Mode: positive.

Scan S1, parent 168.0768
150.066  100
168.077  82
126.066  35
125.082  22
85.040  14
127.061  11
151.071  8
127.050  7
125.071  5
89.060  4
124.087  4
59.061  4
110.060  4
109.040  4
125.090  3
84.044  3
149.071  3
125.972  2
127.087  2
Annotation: Ion C7H10N3O2+, likely [M+H]+ of C7H9N3O2; structure open. Retention 6.2 min.
Annotated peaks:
59.061 = C2H7N2+
85.040 = C3H5N2O+ loss of C4H5NO
124.087 = C6H10N3+ loss of CO2
125.071 = C6H9N2O+ loss of HNCO
126.066 = C5H8N3O+ loss of C2H2O
127.050 = C5H7N2O2+ loss of C2H3N
150.066 = C7H8N3O+ loss of H2O
168.077 = precursor
Structure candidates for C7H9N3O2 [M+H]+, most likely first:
N-(6-methoxypyrimidin-4-yl)acetamide, COc1cc(NC(C)=O)ncn1: 6%
CC(=O)c1c(N)nc(C)[nH]c1=O (in silico): 4%
N-(2-methyl-6-oxo-1H-pyrimidin-4-yl)acetamide, CC(=O)Nc1cc(=O)[nH]c(C)n1 (in silico): 3%
not listed: 87%

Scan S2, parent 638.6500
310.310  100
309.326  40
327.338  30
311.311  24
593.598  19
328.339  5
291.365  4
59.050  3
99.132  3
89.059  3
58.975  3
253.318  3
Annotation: No annotation. Retention 6.1 min.

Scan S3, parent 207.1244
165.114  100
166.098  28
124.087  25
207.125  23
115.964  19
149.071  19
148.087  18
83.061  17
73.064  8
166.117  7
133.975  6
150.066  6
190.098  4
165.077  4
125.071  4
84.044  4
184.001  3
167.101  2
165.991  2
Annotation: The ion is C10H15N4O+. Retention 6.6 min.
Annotated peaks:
73.064 = C4H9O+
83.061 = C4H7N2+
124.087 = C6H10N3+ loss of C4H5NO
125.071 = C6H9N2O+ loss of C4H6N2
148.087 = C8H10N3+ loss of C2H5NO
149.071 = C8H9N2O+ loss of C2H6N2
150.066 = C7H8N3O+ loss of C3H7N
165.077 = C7H9N4O+ loss of C3H6
165.114 = C8H13N4+ loss of C2H2O
166.098 = C8H12N3O+ loss of C2H3N
190.098 = C10H12N3O+ loss of NH3
207.125 = precursor

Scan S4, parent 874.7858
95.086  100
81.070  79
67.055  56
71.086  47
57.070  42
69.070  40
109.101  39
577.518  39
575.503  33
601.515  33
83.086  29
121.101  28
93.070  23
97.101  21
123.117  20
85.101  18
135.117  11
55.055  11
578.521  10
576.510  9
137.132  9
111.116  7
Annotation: [M+NH4]+ of TG 52:3, C55H100O6 (rule-based lipid annotation). Only the total of carbons and double bonds is known. Retention 6.5 min.
Annotated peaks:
55.055 = C4H7+
57.070 = C4H9+
67.055 = C5H7+
69.070 = C5H9+
71.086 = C5H11+
81.070 = C6H9+
83.086 = C6H11+
85.101 = C6H13+
93.070 = C7H9+
95.086 = C7H11+
97.101 = C7H13+
109.101 = C8H13+
111.116 = C8H15+
121.101 = C9H13+
123.117 = C9H15+
135.117 = C10H15+
137.132 = C10H17+
575.503 = C37H67O4+
577.518 = C37H69O4+

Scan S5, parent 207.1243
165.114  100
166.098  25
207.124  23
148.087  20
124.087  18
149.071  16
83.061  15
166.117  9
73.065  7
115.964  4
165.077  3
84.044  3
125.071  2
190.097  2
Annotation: Ion C10H15N4O+, likely [M+H]+ of C10H14N4O; structure open. Retention 6.1 min.
Annotated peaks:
73.065 = C4H9O+
83.061 = C4H7N2+
124.087 = C6H10N3+ loss of C4H5NO
148.087 = C8H10N3+ loss of C2H5NO
149.071 = C8H9N2O+ loss of C2H6N2
165.114 = C8H13N4+ loss of C2H2O
166.098 = C8H12N3O+ loss of C2H3N
207.124 = precursor

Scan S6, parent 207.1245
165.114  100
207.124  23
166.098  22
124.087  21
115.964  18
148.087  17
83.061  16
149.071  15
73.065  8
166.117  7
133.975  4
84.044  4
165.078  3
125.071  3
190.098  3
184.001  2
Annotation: The ion is C10H15N4O+. Retention 6.4 min.
Annotated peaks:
73.065 = C4H9O+
83.061 = C4H7N2+
124.087 = C6H10N3+ loss of C4H5NO
148.087 = C8H10N3+ loss of C2H5NO
149.071 = C8H9N2O+ loss of C2H6N2
165.114 = C8H13N4+ loss of C2H2O
166.098 = C8H12N3O+ loss of C2H3N
207.124 = precursor

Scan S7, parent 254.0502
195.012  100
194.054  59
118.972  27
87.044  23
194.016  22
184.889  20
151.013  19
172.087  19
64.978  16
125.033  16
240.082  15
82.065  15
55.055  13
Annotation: Ion C8H11ClF2N3O2+; neutral C8H10ClF2N3O2, RDBE 4; structure open. Retention 6.8 min.
Annotated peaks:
55.055 = C4H7+
82.065 = C5H8N+
87.044 = C4H7O2+
118.972 = CH2ClF2O2+
151.013 = C6H6ClF2+
172.087 = C7H11FN3O+ loss of CClFO
195.012 = C6H6ClF2N2O+ loss of C2H5NO

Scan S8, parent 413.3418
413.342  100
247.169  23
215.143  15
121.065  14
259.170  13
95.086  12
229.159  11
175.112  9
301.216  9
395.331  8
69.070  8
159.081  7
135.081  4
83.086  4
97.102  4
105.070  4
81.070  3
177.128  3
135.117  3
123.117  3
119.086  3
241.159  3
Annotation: The ion is C28H45O2+. Retention 5.9 min.
Annotated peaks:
69.070 = C5H9+
81.070 = C6H9+
83.086 = C6H11+
95.086 = C7H11+
97.102 = C7H13+
105.070 = C8H9+
119.086 = C9H11+
121.065 = C8H9O+
123.117 = C9H15+
135.081 = C9H11O+
135.117 = C10H15+
159.081 = C11H11O+
175.112 = C12H15O+
177.128 = C12H17O+
215.143 = C15H19O+
229.159 = C16H21O+
241.159 = C17H21O+
247.169 = C16H23O2+
259.170 = C17H23O2+
301.216 = C20H29O2+
395.331 = C28H43O+ loss of H2O
413.342 = precursor

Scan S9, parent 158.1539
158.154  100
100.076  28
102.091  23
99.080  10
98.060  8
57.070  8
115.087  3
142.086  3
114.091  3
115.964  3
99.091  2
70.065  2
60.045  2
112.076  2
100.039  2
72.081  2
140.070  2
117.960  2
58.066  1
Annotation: Ion C9H20NO+, likely [M+H]+ of C9H19NO; structure open. Retention 6.1 min.
Annotated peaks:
57.070 = C4H9+
58.066 = C3H8N+
60.045 = C2H6NO+ loss of C7H14
70.065 = C4H8N+ loss of C5H12O
72.081 = C4H10N+ loss of C5H10O
99.080 = C6H11O+ loss of C3H9N
100.076 = C5H10NO+ loss of C4H10
102.091 = C5H12NO+ loss of C4H8
114.091 = C6H12NO+ loss of C3H8
158.154 = precursor
Structure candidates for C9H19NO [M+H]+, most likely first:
N,N-dibutylformamide, CCCCN(C=O)CCCC: 8%
N-heptylacetamide, CCCCCCCNC(C)=O: 5%
3-methyl-N-propylpentanamide, CCCNC(=O)CC(C)CC: 5%
not listed: 82%

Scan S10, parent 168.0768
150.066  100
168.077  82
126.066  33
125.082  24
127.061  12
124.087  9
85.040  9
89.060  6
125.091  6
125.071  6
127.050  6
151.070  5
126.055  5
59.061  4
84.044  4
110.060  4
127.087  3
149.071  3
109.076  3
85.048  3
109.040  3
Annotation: Ion C7H10N3O2+, likely [M+H]+ of C7H9N3O2; structure open. Retention 5.8 min.
Annotated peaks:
59.061 = C2H7N2+
85.040 = C3H5N2O+ loss of C4H5NO
124.087 = C6H10N3+ loss of CO2
125.071 = C6H9N2O+ loss of HNCO
126.055 = C6H8NO2+ loss of CH2N2
126.066 = C5H8N3O+ loss of C2H2O
127.050 = C5H7N2O2+ loss of C2H3N
150.066 = C7H8N3O+ loss of H2O
168.077 = precursor
Structure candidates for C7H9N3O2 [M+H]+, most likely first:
N-(6-methoxypyrimidin-4-yl)acetamide, COc1cc(NC(C)=O)ncn1: 6%
CC(=O)c1c(N)nc(C)[nH]c1=O (in silico): 4%
N-(2-methyl-6-oxo-1H-pyrimidin-4-yl)acetamide, CC(=O)Nc1cc(=O)[nH]c(C)n1 (in silico): 3%
not listed: 87%

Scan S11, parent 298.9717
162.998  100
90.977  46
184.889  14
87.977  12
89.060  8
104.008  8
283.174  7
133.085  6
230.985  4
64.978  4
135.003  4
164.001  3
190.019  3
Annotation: Not annotated. Retention 6.8 min.

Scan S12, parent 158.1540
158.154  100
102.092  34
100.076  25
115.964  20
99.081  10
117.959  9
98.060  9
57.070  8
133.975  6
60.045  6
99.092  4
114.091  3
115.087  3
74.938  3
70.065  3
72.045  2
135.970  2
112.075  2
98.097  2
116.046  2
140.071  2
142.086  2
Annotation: Ion C9H20NO+, likely [M+H]+ of C9H19NO; structure open. Retention 6.3 min.
Annotated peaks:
57.070 = C4H9+
60.045 = C2H6NO+ loss of C7H14
70.065 = C4H8N+ loss of C5H12O
72.045 = C3H6NO+ loss of C6H14
98.097 = C6H12N+ loss of C3H8O
99.081 = C6H11O+ loss of C3H9N
100.076 = C5H10NO+ loss of C4H10
102.092 = C5H12NO+ loss of C4H8
114.091 = C6H12NO+ loss of C3H8
158.154 = precursor

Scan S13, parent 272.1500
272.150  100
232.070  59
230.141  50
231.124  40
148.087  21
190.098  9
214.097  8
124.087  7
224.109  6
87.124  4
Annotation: No confident match or formula. Retention 6.6 min.

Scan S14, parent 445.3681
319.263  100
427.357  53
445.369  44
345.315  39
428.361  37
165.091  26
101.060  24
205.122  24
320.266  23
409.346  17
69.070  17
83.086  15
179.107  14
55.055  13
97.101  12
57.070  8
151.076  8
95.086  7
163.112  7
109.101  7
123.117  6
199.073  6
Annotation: The ion is C29H49O3+. Retention 6.1 min.
Annotated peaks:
55.055 = C4H7+
57.070 = C4H9+
69.070 = C5H9+
83.086 = C6H11+
95.086 = C7H11+
97.101 = C7H13+
101.060 = C5H9O2+
109.101 = C8H13+
123.117 = C9H15+
151.076 = C9H11O2+
163.112 = C11H15O+
165.091 = C10H13O2+
179.107 = C11H15O2+
205.122 = C13H17O2+
319.263 = C21H35O2+
345.315 = C24H41O+
409.346 = C29H45O+ loss of 2 H2O
427.357 = C29H47O2+ loss of H2O
445.369 = precursor

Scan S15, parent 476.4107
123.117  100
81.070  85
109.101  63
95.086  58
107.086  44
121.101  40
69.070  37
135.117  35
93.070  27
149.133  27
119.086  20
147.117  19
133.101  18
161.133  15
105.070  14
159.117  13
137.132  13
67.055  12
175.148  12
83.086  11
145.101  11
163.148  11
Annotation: Ion C30H54NO3+, likely [M+NH4]+ of C30H50O3; structure open. Retention 5.8 min.
Annotated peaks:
67.055 = C5H7+
69.070 = C5H9+
81.070 = C6H9+
83.086 = C6H11+
93.070 = C7H9+
95.086 = C7H11+
105.070 = C8H9+
107.086 = C8H11+
109.101 = C8H13+
119.086 = C9H11+
121.101 = C9H13+
123.117 = C9H15+
133.101 = C10H13+
135.117 = C10H15+
137.132 = C10H17+
145.101 = C11H13+
147.117 = C11H15+
149.133 = C11H17+
159.117 = C12H15+
161.133 = C12H17+
163.148 = C12H19+
175.148 = C13H19+

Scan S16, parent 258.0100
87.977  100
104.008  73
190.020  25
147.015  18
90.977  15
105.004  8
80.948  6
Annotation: Unknown. Retention 6.9 min.

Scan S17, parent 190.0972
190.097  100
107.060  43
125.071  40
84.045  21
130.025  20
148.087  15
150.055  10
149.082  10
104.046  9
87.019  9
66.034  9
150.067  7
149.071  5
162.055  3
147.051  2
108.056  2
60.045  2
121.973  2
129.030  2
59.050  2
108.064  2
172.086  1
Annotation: Ion C10H12N3O+, likely [M+H]+ of C10H11N3O; structure open. Retention 6.0 min.
Annotated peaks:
60.045 = C2H6NO+
66.034 = C4H4N+
84.045 = C4H6NO+
107.060 = C6H7N2+ loss of C4H5NO
108.056 = C5H6N3+ loss of C5H6O
125.071 = C6H9N2O+ loss of C4H3N
148.087 = C8H10N3+ loss of C2H2O
149.071 = C8H9N2O+ loss of C2H3N
150.067 = C7H8N3O+ loss of C3H4
190.097 = precursor
Structure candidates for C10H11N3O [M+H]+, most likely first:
Cc1cc(C)n2c(=O)cc(C)nc2n1 (in silico): 22%
not listed: 78%

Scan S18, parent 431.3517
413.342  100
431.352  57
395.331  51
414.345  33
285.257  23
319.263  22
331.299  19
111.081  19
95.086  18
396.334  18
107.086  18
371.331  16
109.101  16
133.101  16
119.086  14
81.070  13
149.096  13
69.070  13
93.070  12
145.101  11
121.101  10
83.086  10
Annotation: The ion is C28H47O3+. Retention 6.0 min.
Annotated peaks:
69.070 = C5H9+
81.070 = C6H9+
83.086 = C6H11+
93.070 = C7H9+
95.086 = C7H11+
107.086 = C8H11+
109.101 = C8H13+
111.081 = C7H11O+
119.086 = C9H11+
121.101 = C9H13+
133.101 = C10H13+
145.101 = C11H13+
149.096 = C10H13O+
285.257 = C21H33+
319.263 = C21H35O2+
331.299 = C23H39O+
371.331 = C26H43O+ loss of C2H4O2
395.331 = C28H43O+ loss of 2 H2O
413.342 = C28H45O2+ loss of H2O
431.352 = precursor

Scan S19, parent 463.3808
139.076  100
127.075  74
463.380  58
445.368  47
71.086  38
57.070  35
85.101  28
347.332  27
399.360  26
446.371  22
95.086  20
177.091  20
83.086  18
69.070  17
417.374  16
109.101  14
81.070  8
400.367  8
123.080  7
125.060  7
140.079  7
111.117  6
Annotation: The ion is C29H51O4+. Retention 6.0 min.
Annotated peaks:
57.070 = C4H9+
69.070 = C5H9+
71.086 = C5H11+
81.070 = C6H9+
83.086 = C6H11+
85.101 = C6H13+
95.086 = C7H11+
109.101 = C8H13+
111.117 = C8H15+
123.080 = C8H11O+
125.060 = C7H9O2+
127.075 = C7H11O2+
139.076 = C8H11O2+
177.091 = C11H13O2+
347.332 = C24H43O+
417.374 = C28H49O2+ loss of CH2O2
445.368 = C29H49O3+ loss of H2O
463.380 = precursor
Structure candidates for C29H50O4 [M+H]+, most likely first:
CC1=C(C)C(=O)C2(CCC(C)(O)CCCC(C)CCCC(C)CCCC(C)C)OC2(C)C1=O: 13%
Alpha-Tocospiro A, CC(=O)C1(O)C(C)=C(C)C(=O)C12CCC(C)(CCCC(C)CCCC(C)CCCC(C)C)O2: 13%
CC1=C(CCC(C)(O)CCCC(C)CCCC(C)CCCC(C)C)C(=O)C2(C)OC2(C)C1=O: 10%
CC1=C2CCC(C)(CCCC(C)CCCC(C)CCCC(C)C)OC23OC3(C)C(C)(O)C1=O: 8%
CC1=C(C)C(=O)C2(C)OC(C)(CCCC(C)CCCC(C)CCCC(C)C)CCC2(O)C1=O: 7%
not listed: 49%

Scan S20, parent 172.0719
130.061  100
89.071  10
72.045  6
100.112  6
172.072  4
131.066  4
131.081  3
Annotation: Ion C6H10N3O3+, likely [M+H]+ of C6H9N3O3; structure open. Retention 6.7 min.
Annotated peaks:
72.045 = C3H6NO+
89.071 = C3H9N2O+ loss of C3HNO2
130.061 = C4H8N3O2+ loss of C2H2O
172.072 = precursor
Structure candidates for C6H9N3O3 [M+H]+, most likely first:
CC(=O)NC1CNC(=O)NC1=O (in silico): 9%
N-(4-methyl-2,5-dioxoimidazolidin-4-yl)acetamide, CC(=O)NC1(C)NC(=O)NC1=O: 8%
N-[(2,5-dioxoimidazolidin-4-yl)methyl]acetamide, CC(=O)NCC1NC(=O)NC1=O: 7%
N-(3-methyl-2,5-dioxoimidazolidin-4-yl)acetamide, CC(=O)NC1C(=O)NC(=O)N1C: 5%
not listed: 71%

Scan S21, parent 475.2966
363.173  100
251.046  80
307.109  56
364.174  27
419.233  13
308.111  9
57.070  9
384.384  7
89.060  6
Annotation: Ion C28H44O4P+, likely [M+H]+ of C28H43O4P; structure open. Class: Organic phosphoric acids and derivatives. Retention 6.5 min.
Annotated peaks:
57.070 = C4H9+
251.046 = C12H12O4P+
307.109 = C16H20O4P+
363.173 = C20H28O4P+
419.233 = C24H36O4P+ loss of C4H8
Structure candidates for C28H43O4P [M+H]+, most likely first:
bis(2,4-ditert-butylphenyl) hydrogen phosphate, CC(C)(C)c1ccc(OP(=O)(O)Oc2ccc(C(C)(C)C)cc2C(C)(C)C)c(C(C)(C)C)c1: 30%
bis(2,6-ditert-butylphenyl) hydrogen phosphate, CC(C)(C)c1cccc(C(C)(C)C)c1OP(=O)(O)Oc1c(C(C)(C)C)cccc1C(C)(C)C: 7%
CC(C)(C)CC(C)(C)c1ccc(OP(=O)(O)Oc2ccc(C(C)(C)CC(C)(C)C)cc2)cc1: 4%
bis(3,5-ditert-butylphenyl) hydrogen phosphate, CC(C)(C)c1cc(OP(=O)(O)Oc2cc(C(C)(C)C)cc(C(C)(C)C)c2)cc(C(C)(C)C)c1: 3%
not listed: 56%

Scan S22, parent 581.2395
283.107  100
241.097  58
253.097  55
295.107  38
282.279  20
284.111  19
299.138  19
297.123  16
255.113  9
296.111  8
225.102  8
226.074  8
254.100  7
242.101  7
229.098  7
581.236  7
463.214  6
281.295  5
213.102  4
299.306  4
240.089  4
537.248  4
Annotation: Unknown. Retention 5.9 min.

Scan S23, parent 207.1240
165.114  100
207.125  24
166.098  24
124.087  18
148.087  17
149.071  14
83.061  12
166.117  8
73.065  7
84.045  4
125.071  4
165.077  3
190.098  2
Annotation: Ion C10H15N4O+, likely [M+H]+ of C10H14N4O; structure open. Retention 5.9 min.
Annotated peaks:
73.065 = C4H9O+
83.061 = C4H7N2+
124.087 = C6H10N3+ loss of C4H5NO
148.087 = C8H10N3+ loss of C2H5NO
149.071 = C8H9N2O+ loss of C2H6N2
165.114 = C8H13N4+ loss of C2H2O
166.098 = C8H12N3O+ loss of C2H3N
207.125 = precursor

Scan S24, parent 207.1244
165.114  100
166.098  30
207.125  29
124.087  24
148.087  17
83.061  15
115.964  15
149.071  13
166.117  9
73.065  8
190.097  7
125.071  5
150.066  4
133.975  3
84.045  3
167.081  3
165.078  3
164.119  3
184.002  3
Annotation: Ion C10H15N4O+, likely [M+H]+ of C10H14N4O; structure open. Retention 6.8 min.
Annotated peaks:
73.065 = C4H9O+
83.061 = C4H7N2+
124.087 = C6H10N3+ loss of C4H5NO
125.071 = C6H9N2O+ loss of C4H6N2
148.087 = C8H10N3+ loss of C2H5NO
149.071 = C8H9N2O+ loss of C2H6N2
150.066 = C7H8N3O+ loss of C3H7N
165.114 = C8H13N4+ loss of C2H2O
166.098 = C8H12N3O+ loss of C2H3N
190.097 = C10H12N3O+ loss of NH3
207.125 = precursor

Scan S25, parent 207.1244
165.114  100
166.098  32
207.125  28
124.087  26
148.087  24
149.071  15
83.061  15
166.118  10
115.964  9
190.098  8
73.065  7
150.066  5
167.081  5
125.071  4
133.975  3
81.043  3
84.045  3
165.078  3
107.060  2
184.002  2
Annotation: The ion is C10H15N4O+. Retention 7.0 min.
Annotated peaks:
73.065 = C4H9O+
83.061 = C4H7N2+
124.087 = C6H10N3+ loss of C4H5NO
125.071 = C6H9N2O+ loss of C4H6N2
148.087 = C8H10N3+ loss of C2H5NO
149.071 = C8H9N2O+ loss of C2H6N2
150.066 = C7H8N3O+ loss of C3H7N
165.114 = C8H13N4+ loss of C2H2O
166.098 = C8H12N3O+ loss of C2H3N
190.098 = C10H12N3O+ loss of NH3
207.125 = precursor

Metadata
Organism: Rattus norvegicus
MS platform: Q Exactive
Sample metadata: material: feces
Data set: ONR RatStudy
